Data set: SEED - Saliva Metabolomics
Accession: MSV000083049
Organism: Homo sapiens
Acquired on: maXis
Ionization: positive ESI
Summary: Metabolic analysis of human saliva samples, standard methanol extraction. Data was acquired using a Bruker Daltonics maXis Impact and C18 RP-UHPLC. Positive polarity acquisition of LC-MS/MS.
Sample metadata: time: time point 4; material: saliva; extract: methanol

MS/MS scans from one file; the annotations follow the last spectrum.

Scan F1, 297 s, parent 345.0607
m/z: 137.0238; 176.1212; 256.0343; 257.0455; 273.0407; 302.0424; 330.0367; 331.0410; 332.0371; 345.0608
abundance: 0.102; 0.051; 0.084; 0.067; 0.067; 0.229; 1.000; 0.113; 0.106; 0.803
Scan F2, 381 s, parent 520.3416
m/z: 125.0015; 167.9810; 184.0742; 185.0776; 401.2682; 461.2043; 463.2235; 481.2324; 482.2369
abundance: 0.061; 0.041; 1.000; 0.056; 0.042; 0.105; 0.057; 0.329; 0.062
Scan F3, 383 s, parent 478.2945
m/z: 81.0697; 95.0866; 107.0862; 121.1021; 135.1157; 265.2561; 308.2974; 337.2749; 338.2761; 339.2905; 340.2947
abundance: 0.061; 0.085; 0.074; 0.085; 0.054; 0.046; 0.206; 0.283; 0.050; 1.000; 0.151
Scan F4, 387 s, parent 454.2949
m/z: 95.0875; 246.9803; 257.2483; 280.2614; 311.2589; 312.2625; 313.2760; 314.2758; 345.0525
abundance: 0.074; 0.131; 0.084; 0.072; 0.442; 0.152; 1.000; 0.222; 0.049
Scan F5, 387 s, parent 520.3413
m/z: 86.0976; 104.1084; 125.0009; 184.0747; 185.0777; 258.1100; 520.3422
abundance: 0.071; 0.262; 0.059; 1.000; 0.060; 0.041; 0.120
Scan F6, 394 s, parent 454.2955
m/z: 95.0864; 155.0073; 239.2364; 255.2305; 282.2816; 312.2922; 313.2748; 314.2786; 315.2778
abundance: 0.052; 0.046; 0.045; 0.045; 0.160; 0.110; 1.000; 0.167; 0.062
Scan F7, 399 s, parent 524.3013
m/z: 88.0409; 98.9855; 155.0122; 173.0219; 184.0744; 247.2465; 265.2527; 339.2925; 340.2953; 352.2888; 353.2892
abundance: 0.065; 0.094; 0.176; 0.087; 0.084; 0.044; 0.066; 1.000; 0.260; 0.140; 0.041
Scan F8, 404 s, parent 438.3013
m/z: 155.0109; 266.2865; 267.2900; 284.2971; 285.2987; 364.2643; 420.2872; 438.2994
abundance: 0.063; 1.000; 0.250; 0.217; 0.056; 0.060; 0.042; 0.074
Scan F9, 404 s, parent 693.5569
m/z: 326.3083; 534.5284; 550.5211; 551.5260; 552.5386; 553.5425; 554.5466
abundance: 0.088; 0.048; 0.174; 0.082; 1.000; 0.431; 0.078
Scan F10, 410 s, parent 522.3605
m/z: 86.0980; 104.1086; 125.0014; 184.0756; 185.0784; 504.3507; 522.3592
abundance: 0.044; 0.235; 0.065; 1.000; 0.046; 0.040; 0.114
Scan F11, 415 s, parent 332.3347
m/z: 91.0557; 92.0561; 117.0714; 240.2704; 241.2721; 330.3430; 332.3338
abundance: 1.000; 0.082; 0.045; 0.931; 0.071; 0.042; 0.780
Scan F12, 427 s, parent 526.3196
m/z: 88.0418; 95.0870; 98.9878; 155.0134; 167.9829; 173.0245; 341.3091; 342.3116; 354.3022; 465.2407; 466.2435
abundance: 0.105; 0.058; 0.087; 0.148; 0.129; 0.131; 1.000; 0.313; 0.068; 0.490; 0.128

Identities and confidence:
F1 (345.0607): Ion C17H13O8+, likely [M+H]+ of C17H12O8; structure open. Class: Flavonoids. (p = 0.94).
Assigned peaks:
345.0608 precursor
273.0407 C14H9O6+
257.0455 C14H9O5+
137.0238 C7H5O3+
F2 (520.3416): lysophosphatidylcholine; LPC 18:2; C26H50NO7P; [M+H]+. The chain is known only by its carbons and double bonds.
Assigned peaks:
184.0742 C5H15NO4P+
125.0015 C2H6O4P+
F3 (478.2945): Lipid LPE 18:2 (C23H44NO7P, [M+H]+); chains and positions are not fixed.
Assigned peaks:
339.2905 C21H39O3+
337.2749 C21H37O3+
308.2974 C20H38NO+
265.2561 C18H33O+
121.1021 C9H13+
107.0862 C8H11+
95.0866 C7H11+
81.0697 C6H9+
F4 (454.2949): LPE 16:0, C21H44NO7P, [M+H]+; lysophosphatidylethanolamine by its class-specific fragments.
Assigned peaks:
313.2760 C19H37O3+
311.2589 C19H35O3+
257.2483 C16H33O2+
95.0875 C7H11+
F5 (520.3413): lysophosphatidylcholine; LPC 18:2; C26H50NO7P; [M+H]+. Double-bond position and branching are not determined.
Assigned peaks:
520.3422 precursor
258.1100 C8H21NO6P+
184.0747 C5H15NO4P+
125.0009 C2H6O4P+
104.1084 C5H14NO+
86.0976 C5H12N+
F6 (454.2955): Fragments are those of a lysophosphatidylethanolamine. Mass fits LPE 16:0, C21H44NO7P, as [M+H]+.
Assigned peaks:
313.2748 C19H37O3+
312.2922 C19H38NO2+
282.2816 C18H36NO+
239.2364 C16H31O+
95.0864 C7H11+
F7 (524.3013): C24H46NO9P, [M+H]+: LPS 18:1 or an isomer (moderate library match). Belongs to lysophosphatidylserine.
Assigned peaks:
339.2925 C21H39O3+
265.2527 C18H33O+
173.0219 C3H10O6P+
155.0122 C3H8O5P+
98.9855 H4O4P+
88.0409 C3H6NO2+
F8 (438.3013): [M+H]+ of LPE O-16:1, C21H44NO6P; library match, given at the level the spectrum supports. The chain is known only by its carbons and double bonds. Compound class: ether lysophosphatidylethanolamine.
Assigned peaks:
438.2994 precursor
420.2872 C21H43NO5P+
284.2971 C18H38NO+
266.2865 C18H36N+
155.0109 C3H8O5P+
F9 (693.5569): Lipid PE-Cer 35:0;O3 (C37H77N2O7P, [M+H]+); chains and positions are not fixed.
Assigned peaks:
552.5386 C35H70NO3+
550.5211 C35H68NO3+
534.5284 C35H68NO2+
326.3083 C20H40NO2+
F10 (522.3605): LPC 18:1, C26H52NO7P, [M+H]+; lysophosphatidylcholine by its class-specific fragments.
Assigned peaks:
522.3592 precursor
504.3507 C26H51NO6P+
125.0014 C2H6O4P+
104.1086 C5H14NO+
86.0980 C5H12N+
F11 (332.3347): Benzyl-dimethyl-tetradecylammonium, CCCCCCCCCCCCCC[N+](C)(C)Cc1ccccc1 or a close isomer (C23H42N, [M]+). Class: Benzene and substituted derivatives. (p = 0.96).
Assigned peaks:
332.3338 precursor
240.2704 C16H34N+
117.0714 C9H9+
91.0557 C7H7+
Structure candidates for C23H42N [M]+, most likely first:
96% Benzyl-dimethyl-tetradecylammonium, CCCCCCCCCCCCCC[N+](C)(C)Cc1ccccc1
4% none of these
F12 (526.3196): The ion is C24H49NO9P+. Class: Glycerophospholipids. (p = 0.98).
Assigned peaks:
354.3022 C21H40NO3+
341.3091 C21H41O3+
95.0870 C7H11+
